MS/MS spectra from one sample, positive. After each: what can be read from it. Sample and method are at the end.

spec = Spectrum(spectrum="S1", precursor_mz=436.3428, precursor_charge="1+", mz_values=[53.0342, 57.0700, 71.0856, 79.9956, 104.9496, 149.0238, 167.0337, 188.0976, 245.8749, 256.1202, 333.0896], intensity_values=[8, 9, 28, 6, 9, 100, 27, 6, 7, 7, 8], annotation=["", "C4H9+", "C5H11+", "", "", "C8H5O3+", "C8H7O4+", "", "", "", ""])
Interpretation: Likely formula C26H42O4 ([M+NH4]+, ion C26H46NO4+). Eluted at 58 s. Energy setting: 30.
Possible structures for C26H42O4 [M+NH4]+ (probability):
- Dinonyl phthalate, CCCCCCCCCOC(=O)c1ccccc1C(=O)OCCCCCCCCC, p=0.11
- Octyl decyl phthalate, CCCCCCCCCCOC(=O)c1ccccc1C(=O)OCCCCCCCC, p=0.05
- 1-O-heptyl 2-O-undecyl benzene-1,2-dicarboxylate, CCCCCCCCCCCOC(=O)c1ccccc1C(=O)OCCCCCCC, p=0.04
- bis(2-ethylheptyl) benzene-1,2-dicarboxylate, CCCCCC(CC)COC(=O)c1ccccc1C(=O)OCC(CC)CCCCC, p=0.03
- something else, p=0.77

spec = Spectrum(spectrum="S2", precursor_mz=283.2640, precursor_charge="1+", mz_values=[57.0340, 57.0701, 69.0700, 81.0700, 83.0855, 85.0648, 95.0858, 97.1011, 109.1014, 111.1169, 123.1170, 151.1485, 247.2424, 283.2631], intensity_values=[39, 29, 49, 39, 25, 25, 61, 28, 55, 24, 61, 24, 36, 100], annotation=["C3H5O+", "C4H9+", "C5H9+", "C6H9+", "C6H11+", "C5H9O+", "C7H11+", "C7H13+", "C8H13+", "C8H15+", "C9H15+", "C11H19+", "C18H31+", "C18H35O2+ precursor"])
Interpretation: Likely formula C18H34O2 ([M+H]+, ion C18H35O2+). Eluted at 59 s. Energy setting: 30.

spec = Spectrum(spectrum="S3", precursor_mz=255.2323, precursor_charge="1+", mz_values=[57.0339, 57.0703, 69.0700, 81.0701, 83.0857, 85.0648, 95.0858, 97.1011, 109.1015, 123.1171, 135.1167, 179.1796, 219.2108, 255.2339], intensity_values=[32, 24, 27, 33, 23, 20, 47, 18, 52, 38, 19, 16, 23, 100], annotation=["C3H5O+", "C4H9+", "C5H9+", "C6H9+", "C6H11+", "C5H9O+", "C7H11+", "C7H13+", "C8H13+", "C9H15+", "C10H15+", "C13H23+", "C16H27+", "C16H31O2+ precursor"])
Interpretation: Composition C16H31O2+; not identified further. Eluted at 60 s. Energy setting: 30.

spec = Spectrum(spectrum="S4", precursor_mz=219.1959, precursor_charge="1+", mz_values=[53.0389, 55.0546, 57.0702, 59.0495, 73.0648, 83.0857, 89.0599, 95.0493, 101.0963, 105.0448, 107.0705, 141.0008, 145.1229, 163.1331], intensity_values=[5, 30, 57, 2, 3, 14, 100, 20, 44, 6, 22, 28, 9, 7], annotation=["C4H5+", "C4H7+", "C4H9+", "", "", "C6H11+", "", "", "C6H13O+", "", "C4H11O3+", "", "C8H17O2+", "C8H19O3+"])
Interpretation: Composition C12H27O3+; not identified further. Likely class: Organooxygen compounds. Eluted at 60 s. Energy setting: 30.

spec = Spectrum(spectrum="S5", precursor_mz=241.2167, precursor_charge="1+", mz_values=[57.0338, 57.0703, 67.0544, 69.0703, 81.0700, 83.0856, 95.0857, 109.1014, 121.1021, 123.1169, 135.1170, 149.1331, 205.1956, 241.2169], intensity_values=[19, 13, 13, 16, 25, 15, 35, 32, 13, 17, 15, 15, 23, 100], annotation=["C3H5O+", "C4H9+", "C5H7+", "C5H9+", "C6H9+", "C6H11+", "C7H11+", "C8H13+", "C9H13+", "C9H15+", "", "", "C15H25+", "C15H29O2+ precursor"])
Interpretation: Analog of FA 18:1; mass difference -42.0470, -C3H6. Likely C15H28O2, observed as [M+H]+. Likely change: C3H6 fewer (shorter chain). The formula is firmer than the structure. Eluted at 60 s. Energy setting: 30.

spec = Spectrum(spectrum="S6", precursor_mz=290.1968, precursor_charge="1+", mz_values=[57.0702, 69.0338, 85.0648, 86.0689, 95.0856, 107.0706, 115.0392, 135.1168, 153.1278, 171.1019, 217.1069, 242.2475, 272.2099, 273.1707], intensity_values=[11, 12, 11, 2, 3, 4, 52, 2, 2, 100, 3, 8, 8, 15], annotation=["C4H9+", "C4H5O+", "C5H9O+", "", "", "C4H11O3+", "C5H7O3+", "", "", "C9H15O3+", "", "", "", "C14H25O5+"])
Interpretation: Composition C14H28NO5+; not identified further. Eluted at 60 s. Energy setting: 30.

spec = Spectrum(spectrum="S7", precursor_mz=340.2491, precursor_charge="1+", mz_values=[85.0651, 95.0857, 107.0859, 113.0963, 121.1014, 135.0808, 181.1232, 209.1173, 229.1594, 259.2065, 269.1921, 277.2169, 287.2009, 305.2117], intensity_values=[6, 64, 6, 13, 13, 6, 11, 13, 9, 7, 7, 14, 37, 100], annotation=["C5H9O+", "C7H11+", "C8H11+", "C7H13O+", "C9H13+", "C9H11O+", "C11H17O2+", "C12H17O3+", "C16H21O+", "C18H27O+", "", "C18H29O2+", "C19H27O2+", "C19H29O3+"])
Interpretation: Likely formula C19H30O4 ([M+NH4]+, ion C19H34NO4+). Eluted at 61 s. Energy setting: 30.

spec = Spectrum(spectrum="S8", precursor_mz=289.2744, precursor_charge="1+", mz_values=[57.0702, 71.0857, 85.0649, 85.1013, 89.0598, 99.1170, 107.0705, 113.0601, 131.0494, 149.0605, 215.1440, 229.0172, 243.2114, 271.2060], intensity_values=[100, 90, 25, 56, 59, 4, 67, 5, 16, 7, 4, 9, 5, 15], annotation=["C4H9+", "C5H11+", "C5H9O+", "C6H13+", "", "C7H15+", "C4H11O3+", "", "", "", "", "", "", ""])
Interpretation: Likely formula C17H36O3 ([M+H]+, ion C17H37O3+). Eluted at 61 s. Energy setting: 30.
Possible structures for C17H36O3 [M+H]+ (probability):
- 2-(2-tridecoxyethoxy)ethanol, CCCCCCCCCCCCCOCCOCCO, p=0.27
- something else, p=0.73

spec = Spectrum(spectrum="S9", precursor_mz=307.2274, precursor_charge="1+", mz_values=[57.0703, 71.0857, 85.0650, 95.0856, 107.0702, 109.1015, 121.1012, 177.1640, 215.1433, 229.1960, 243.2105, 271.2060, 289.2166, 307.2263], intensity_values=[41, 37, 52, 26, 58, 45, 28, 42, 24, 45, 38, 82, 100, 36], annotation=["C4H9+", "C5H11+", "C5H9O+", "C7H11+", "C4H11O3+", "C8H13+", "C9H13+", "C13H21+", "", "C17H25+", "C18H27+", "C19H27O+", "C19H29O2+", "C19H31O3+ precursor"])
Interpretation: Composition C19H31O3+; not identified further. Eluted at 62 s. Energy setting: 30.

spec = Spectrum(spectrum="S10", precursor_mz=278.1605, precursor_charge="1+", mz_values=[57.0703, 71.0856, 85.1015, 89.0597, 99.0806, 107.0705, 127.0757, 141.0915, 157.0499, 158.0530, 199.8426, 201.1126, 201.1337, 261.2436], intensity_values=[7, 7, 7, 8, 3, 15, 25, 11, 9, 11, 3, 100, 4, 4], annotation=["C4H9+", "C5H11+", "C6H13+", "C4H9O2+", "", "C4H11O3+", "C7H11O2+", "C8H13O2+", "", "", "", "C10H17O4+", "", ""])
Interpretation: Composition C12H24NO6+; not identified further. Eluted at 62 s. Energy setting: 30.

spec = Spectrum(spectrum="S11", precursor_mz=239.1282, precursor_charge="1+", mz_values=[59.0494, 89.0198, 89.0599, 105.0337, 123.0807, 133.0863, 146.0483, 163.0757, 177.1120, 198.2547], intensity_values=[62, 4, 64, 71, 6, 19, 4, 100, 4, 4], annotation=["C3H7O+", "", "C4H9O2+", "C7H5O+", "C8H11O+", "C6H13O3+", "", "C10H11O2+", "", ""])
Interpretation: Likely formula C13H18O4 ([M+H]+, ion C13H19O4+). Eluted at 64 s. Energy setting: 30.
Possible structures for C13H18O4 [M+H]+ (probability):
- 2-[2-(2-methoxyethoxy)ethoxy]-1-phenylethanone, COCCOCCOCC(=O)c1ccccc1, p=0.14
- 1-(2-hydroxypropoxy)propan-2-yl benzoate, CC(O)COCC(C)OC(=O)c1ccccc1, p=0.09
- something else, p=0.77

spec = Spectrum(spectrum="S12", precursor_mz=235.1546, precursor_charge="1+", mz_values=[59.0495, 85.1012, 89.0600, 101.0600], intensity_values=[8, 6, 12, 100], annotation=["C3H7O+", "C6H13+", "C4H9O2+", "C5H9O2+"])
Interpretation: Likely formula C11H22O5 ([M+H]+, ion C11H23O5+). Eluted at 65 s. Energy setting: 30.

spec = Spectrum(spectrum="S13", precursor_mz=243.2073, precursor_charge="1+", mz_values=[69.0702, 81.0701, 83.0857, 93.0700, 95.0856, 96.0809, 107.0856, 149.1328, 166.1594, 178.1350, 194.1544, 196.1703, 211.1811, 243.2074], intensity_values=[34, 38, 48, 37, 25, 22, 30, 53, 100, 19, 97, 38, 29, 36], annotation=["C5H9+", "C6H9+", "C6H11+", "C7H9+", "C7H11+", "C6H10N+", "C8H11+", "C11H17+", "C11H20N+", "C12H18O+•", "C12H20NO+", "C12H22NO+", "C12H23N2O+", "C13H27N2O2+ precursor"])
Interpretation: Composition C13H27N2O2+; not identified further. Another ion of the same compound would help confirm this. Eluted at 68 s. Energy setting: 30.

spec = Spectrum(spectrum="S14", precursor_mz=172.1700, precursor_charge="1+", mz_values=[57.0700, 67.0542, 72.0443, 88.0760, 89.0703, 102.0917, 109.1016, 172.1697], intensity_values=[2, 3, 2, 15, 2, 8, 12, 100], annotation=["C4H9+", "C5H7+", "C3H6NO+", "C4H10NO+", "", "C5H12NO+", "C8H13+", "C10H22NO+ precursor"])
Interpretation: Likely formula C10H21NO ([M+H]+, ion C10H22NO+). Eluted at 68 s. Energy setting: 30.
Possible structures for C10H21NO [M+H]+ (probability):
- Decanamide, CCCCCCCCCC(N)=O, p=0.44
- something else, p=0.56

spec = Spectrum(spectrum="S15", precursor_mz=432.2387, precursor_charge="1+", mz_values=[69.0336, 83.0490, 105.0702, 111.0440, 119.0490, 119.0854, 121.0650, 129.0548, 135.0802, 147.0650, 267.1255, 387.1799], intensity_values=[9, 2, 100, 3, 2, 15, 26, 5, 3, 4, 2, 9], annotation=["C4H5O+", "", "C8H9+", "", "", "C9H11+", "C8H9O+", "C6H9O3+", "", "", "", ""])
Interpretation: Likely formula C24H30O6 ([M+NH4]+, ion C24H34NO6+). Eluted at 69 s. Energy setting: 30.

spec = Spectrum(spectrum="S16", precursor_mz=245.2230, precursor_charge="1+", mz_values=[55.0548, 57.0704, 69.0702, 74.9956, 81.0701, 83.0857, 85.0652, 89.0602, 97.1015, 107.0706, 165.1280, 183.1388, 200.1651, 201.1489], intensity_values=[19, 17, 17, 4, 20, 100, 10, 31, 21, 21, 8, 5, 41, 5], annotation=["C4H7+", "C4H9+", "C5H9+", "", "C6H9+", "C6H11+", "C5H9O+", "", "C7H13+", "", "", "", "C11H22NO2+", ""])
Interpretation: Tentative composition C13H29N2O2+. Eluted at 70 s. Energy setting: 30.

spec = Spectrum(spectrum="S17", precursor_mz=169.1227, precursor_charge="1+", mz_values=[55.0546, 67.0545, 79.0545, 81.0701, 85.0648, 93.0701, 95.0858, 107.0858, 109.0650, 123.0809, 123.1170, 124.1123, 151.1120, 152.1075], intensity_values=[18, 48, 11, 100, 6, 21, 10, 50, 28, 15, 50, 13, 14, 39], annotation=["C4H7+", "C5H7+", "C6H7+", "C6H9+", "C5H9O+", "C7H9+", "C7H11+", "C8H11+", "C7H9O+", "C8H11O+", "C9H15+", "", "C10H15O+", ""])
Interpretation: Composition C10H17O2+; not identified further. Eluted at 72 s. Energy setting: 30.

spec = Spectrum(spectrum="S18", precursor_mz=201.1603, precursor_charge="1+", mz_values=[55.0545, 79.0546, 81.0700, 82.0736, 83.0859, 95.0858, 96.0892, 97.1016, 107.0860, 124.1124, 135.0811, 148.1209, 152.1078, 166.1315], intensity_values=[19, 42, 35, 19, 18, 19, 37, 36, 38, 100, 20, 43, 65, 19], annotation=["C4H7+", "C6H7+", "C6H9+", "", "C6H11+", "C7H11+", "", "C7H13+", "C8H11+", "C8H14N+", "", "", "C9H14NO+", ""])
Interpretation: Likely formula C10H17NO2 ([M+NH4]+, ion C10H21N2O2+). Eluted at 72 s. Energy setting: 30.
Possible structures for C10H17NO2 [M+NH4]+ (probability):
- methyl 8-cyanooctanoate, COC(=O)CCCCCCCC#N, p=0.40
- something else, p=0.60

spec = Spectrum(spectrum="S19", precursor_mz=223.1182, precursor_charge="1+", mz_values=[59.0495, 73.0285, 73.0651, 89.0599, 107.0705, 117.0914, 133.0861, 151.0968, 195.1232], intensity_values=[3, 100, 9, 63, 3, 6, 22, 3, 11], annotation=["", "C3H5O2+", "C4H9O+", "C4H9O2+", "", "C6H13O2+", "C6H13O3+", "", "C8H19O5+"])
Interpretation: Composition C9H19O6+; not identified further. Likely class: Carboxylic acids and derivatives. Eluted at 74 s. Energy setting: 30.

spec = Spectrum(spectrum="S20", precursor_mz=287.1397, precursor_charge="1+", mz_values=[225.1031, 226.1112, 238.1091, 240.1261, 241.1345, 242.1772, 251.1186, 269.1290, 287.1403], intensity_values=[6, 3, 10, 2, 17, 2, 9, 100, 11], annotation=["C14H13N2O+", "", "", "", "C15H17N2O+", "", "C16H15N2O+", "C16H17N2O2+", "C16H19N2O3+ precursor"])
Interpretation: Likely formula C16H18N2O3 ([M+H]+, ion C16H19N2O3+). Eluted at 75 s. Energy setting: 30.

spec = Spectrum(spectrum="S21", precursor_mz=284.1709, precursor_charge="1+", mz_values=[67.8961, 73.0285, 82.1079, 87.0444, 89.0599, 131.0708, 133.0862, 237.1349, 239.1498], intensity_values=[6, 63, 7, 48, 100, 11, 73, 9, 97], annotation=["", "C3H5O2+", "", "C4H7O2+", "C4H9O2+", "C6H11O3+", "C6H13O3+", "", "C10H23O6+"])
Interpretation: Composition C11H26NO7+; not identified further. Likely class: Carboxylic acids and derivatives. Eluted at 76 s. Energy setting: 30.

spec = Spectrum(spectrum="S22", precursor_mz=218.1180, precursor_charge="1+", mz_values=[95.0496, 118.0656, 143.9992, 144.0811, 144.9985, 162.0286, 179.8105, 218.1180], intensity_values=[1, 8, 1, 9, 1, 1, 1, 100], annotation=["C6H7O+", "C8H8N+", "", "C10H10N+", "", "", "", "C13H16NO2+ precursor"])
Interpretation: Composition C13H16NO2+; not identified further. Eluted at 78 s. Energy setting: 30.

spec = Spectrum(spectrum="S23", precursor_mz=209.1386, precursor_charge="1+", mz_values=[59.0495, 67.0543, 71.0494, 81.0699, 83.0188, 89.0599, 93.0700, 95.0855, 103.0755, 107.0855, 133.0860, 173.1328, 209.1358], intensity_values=[100, 5, 3, 15, 3, 69, 4, 15, 88, 5, 17, 15, 5], annotation=["C3H7O+", "C5H7+", "", "C6H9+", "", "C4H9O2+", "C7H9+", "C7H11+", "C5H11O2+", "C8H11+", "C6H13O3+", "", ""])
Interpretation: Composition C9H21O5+; not identified further. Eluted at 79 s. Energy setting: 30.

spec = Spectrum(spectrum="S24", precursor_mz=317.2804, precursor_charge="1+", mz_values=[208.2070, 254.2117, 272.2239], intensity_values=[4, 100, 5], annotation=["C14H26N+", "C15H28NO2+", ""])
Interpretation: Composition C17H37N2O3+; not identified further. Eluted at 80 s. Energy setting: 30.

spec = Spectrum(spectrum="S25", precursor_mz=202.1807, precursor_charge="1+", mz_values=[69.0702, 71.0494, 81.0700, 83.0858, 93.0701, 95.0860, 97.0650, 107.0857, 109.1012, 111.0808, 121.1018, 149.1329, 167.1434, 184.1701], intensity_values=[36, 9, 10, 53, 16, 10, 22, 18, 16, 19, 9, 100, 61, 35], annotation=["C5H9+", "C4H7O+", "C6H9+", "C6H11+", "C7H9+", "C7H11+", "C6H9O+", "C8H11+", "C8H13+", "C7H11O+", "C9H13+", "C11H17+", "C11H19O+", "C11H22NO+"])
Interpretation: Composition C11H24NO2+; not identified further. Eluted at 81 s. Energy setting: 30.

spec = Spectrum(spectrum="S26", precursor_mz=240.1965, precursor_charge="1+", mz_values=[69.0702, 71.0856, 81.0700, 83.0856, 95.0858, 97.1016, 121.1013, 135.1171, 138.1283, 177.1642, 194.1908, 195.1743, 212.2004, 240.1964], intensity_values=[10, 7, 13, 9, 24, 12, 12, 7, 8, 16, 36, 8, 10, 100], annotation=["C5H9+", "C5H11+", "C6H9+", "C6H11+", "C7H11+", "C7H13+", "C9H13+", "C10H15+", "C9H16N+", "C13H21+", "C13H24N+", "C13H23O+", "", "C14H26NO2+ precursor"])
Interpretation: Composition C14H26NO2+; not identified further. Eluted at 82 s. Energy setting: 30.

spec = Spectrum(spectrum="S27", precursor_mz=273.2180, precursor_charge="1+", mz_values=[81.0700, 83.0859, 95.0860, 107.0858, 121.1019, 163.1482, 180.1748, 181.1592, 198.1858, 226.1806, 227.1640, 228.1959, 256.1913, 273.2179], intensity_values=[7, 6, 6, 4, 4, 11, 16, 4, 4, 100, 3, 5, 24, 7], annotation=["C6H9+", "C6H11+", "C7H11+", "", "C9H13+", "C12H19+", "C12H22N+", "C12H21O+", "", "C13H24NO2+", "", "C13H26NO2+", "C14H26NO3+", "C14H29N2O3+ precursor"])
Interpretation: Composition C14H29N2O3+; not identified further. Eluted at 82 s. Energy setting: 30.

spec = Spectrum(spectrum="S28", precursor_mz=110.0603, precursor_charge="1+", mz_values=[65.0389, 74.0046, 82.0655, 110.0603], intensity_values=[2, 1, 2, 100], annotation=["C5H5+", "", "C5H8N+", "C6H8NO+ precursor"])
Interpretation: Composition C6H8NO+; not identified further. Eluted at 83 s. Energy setting: 30.

spec = Spectrum(spectrum="S29", precursor_mz=263.9941, precursor_charge="1+", mz_values=[78.9761, 177.9480, 184.0374, 210.2064], intensity_values=[3, 3, 100, 3], annotation=["", "", "C9H7NNaO2+", ""])
Interpretation: Likely formula C9H7NO5S ([M+Na]+, ion C9H7NNaO5S+). Another ion of the same compound would help confirm this. Eluted at 85 s. Energy setting: 30.

spec = Spectrum(spectrum="S30", precursor_mz=184.1700, precursor_charge="1+", mz_values=[57.0704, 69.0701, 83.0856, 97.0652, 100.0759, 107.0856, 111.0806, 113.1074, 114.0916, 121.1015, 125.0973, 149.1329, 167.1434, 184.1700], intensity_values=[6, 42, 38, 14, 13, 12, 13, 15, 16, 11, 9, 60, 42, 100], annotation=["C4H9+", "C5H9+", "C6H11+", "C6H9O+", "C5H10NO+", "C8H11+", "C7H11O+", "", "C6H12NO+", "C9H13+", "C8H13O+", "C11H17+", "C11H19O+", "C11H22NO+ precursor"])
Interpretation: Composition C11H22NO+; not identified further. Eluted at 88 s. Energy setting: 30.
Possible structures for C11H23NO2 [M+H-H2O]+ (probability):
- 3-hydroxyundecanamide, CCCCCCCCC(O)CC(N)=O, p=0.28
- 5-hydroxyundecanamide, CCCCCCC(O)CCCC(N)=O, p=0.04
- something else, p=0.68

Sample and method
Organism or sample type: Homo sapiens
MS platform: Thermo Q Exactive Plus Orbitrap
Method: HILIC, positive mode
Material: jejunum lumen supernatant
Time: time point 17
Run details: factor: Time point 17
Study: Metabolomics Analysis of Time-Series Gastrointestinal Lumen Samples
